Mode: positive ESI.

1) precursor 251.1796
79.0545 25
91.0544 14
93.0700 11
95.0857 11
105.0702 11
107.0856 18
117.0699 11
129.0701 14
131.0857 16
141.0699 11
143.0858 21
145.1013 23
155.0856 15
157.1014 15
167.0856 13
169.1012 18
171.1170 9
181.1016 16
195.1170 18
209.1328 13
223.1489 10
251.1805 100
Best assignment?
Ion formula C19H23+; adduct and structure open. Eluted at 650 s.
Peak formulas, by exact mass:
79.0545 C6H7+
91.0544 C7H7+
93.0700 C7H9+
95.0857 C7H11+
105.0702 C8H9+
107.0856 C8H11+
117.0699 C9H9+
129.0701 C10H9+
131.0857 C10H11+
141.0699 C11H9+
143.0858 C11H11+
145.1013 C11H13+
155.0856 C12H11+ (loss of C7H12)
157.1014 C12H13+ (loss of C7H10)
167.0856 C13H11+ (loss of C6H12)
169.1012 C13H13+ (loss of C6H10)
171.1170 C13H15+ (loss of C6H8)
181.1016 C14H13+ (loss of C5H10)
195.1170 C15H15+ (loss of C4H8)
209.1328 C16H17+ (loss of C3H6)
223.1489 C17H19+ (loss of C2H4)
251.1805 C19H23+ (precursor)

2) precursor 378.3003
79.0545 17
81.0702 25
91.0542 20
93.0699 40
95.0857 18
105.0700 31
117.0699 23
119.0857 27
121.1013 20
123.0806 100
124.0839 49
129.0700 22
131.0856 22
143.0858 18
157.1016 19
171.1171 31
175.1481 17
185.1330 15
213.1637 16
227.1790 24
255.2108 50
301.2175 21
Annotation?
Ion formula C23H40NO3+; adduct and structure open. Eluted at 647 s.
Peak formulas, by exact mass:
79.0545 C6H7+
81.0702 C6H9+
91.0542 C7H7+
93.0699 C7H9+
95.0857 C7H11+
105.0700 C8H9+
117.0699 C9H9+
119.0857 C9H11+
129.0700 C10H9+
131.0856 C10H11+
143.0858 C11H11+
157.1016 C12H13+
171.1171 C13H15+
175.1481 C13H19+
185.1330 C14H17+
301.2175 C20H29O2+ (loss of C3H11NO)

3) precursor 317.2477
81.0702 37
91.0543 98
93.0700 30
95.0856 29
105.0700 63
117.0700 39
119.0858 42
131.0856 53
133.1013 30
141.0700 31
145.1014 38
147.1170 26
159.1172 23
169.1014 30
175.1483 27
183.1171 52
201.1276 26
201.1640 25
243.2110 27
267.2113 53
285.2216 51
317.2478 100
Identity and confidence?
Ion formula C21H33O2+; adduct and structure open. Eluted at 648 s.
Peak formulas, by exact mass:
81.0702 C6H9+
91.0543 C7H7+
93.0700 C7H9+
95.0856 C7H11+
105.0700 C8H9+
117.0700 C9H9+
119.0858 C9H11+
131.0856 C10H11+
141.0700 C11H9+
145.1014 C11H13+
147.1170 C11H15+
159.1172 C12H15+
169.1014 C13H13+
175.1483 C13H19+
201.1276 C14H17O+
201.1640 C15H21+
243.2110 C18H27+ (loss of C3H6O2)
267.2113 C20H27+ (loss of CH6O2)
285.2216 C20H29O+ (loss of CH4O)
317.2478 C21H33O2+ (precursor)

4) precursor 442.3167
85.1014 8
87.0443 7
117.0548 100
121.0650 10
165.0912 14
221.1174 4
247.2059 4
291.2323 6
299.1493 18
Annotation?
Ion formula C24H44NO6+; adduct and structure open. Class: Phenol ethers. Eluted at 652 s.
Peak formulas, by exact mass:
85.1014 C6H13+
87.0443 C4H7O2+
117.0548 C5H9O3+
121.0650 C8H9O+
165.0912 C10H13O2+
221.1174 C13H17O3+
291.2323 C19H31O2+
299.1493 C15H23O6+

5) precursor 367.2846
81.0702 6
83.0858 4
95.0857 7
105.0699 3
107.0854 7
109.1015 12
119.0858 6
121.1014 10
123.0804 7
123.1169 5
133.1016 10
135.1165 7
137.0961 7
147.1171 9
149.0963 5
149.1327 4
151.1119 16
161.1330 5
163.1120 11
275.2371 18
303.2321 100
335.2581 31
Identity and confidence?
Ion formula C22H39O4+; adduct and structure open. Eluted at 651 s.
Peak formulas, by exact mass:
81.0702 C6H9+
95.0857 C7H11+
107.0854 C8H11+
109.1015 C8H13+
119.0858 C9H11+
123.1169 C9H15+
135.1165 C10H15+
147.1171 C11H15+
149.0963 C10H13O+
149.1327 C11H17+
151.1119 C10H15O+
161.1330 C12H17+
163.1120 C11H15O+
275.2371 C19H31O+ (loss of C3H8O3)
303.2321 C20H31O2+ (loss of C2H8O2)
335.2581 C21H35O3+ (loss of CH4O)

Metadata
Source: Pseudo-nitzschia cuspidata
MS platform: Q Exactive
Sample: method: Q Exactive; treatment: jasmonic acid
Dataset: 220420 PcuspJA EnvMetabOrbi
Accession: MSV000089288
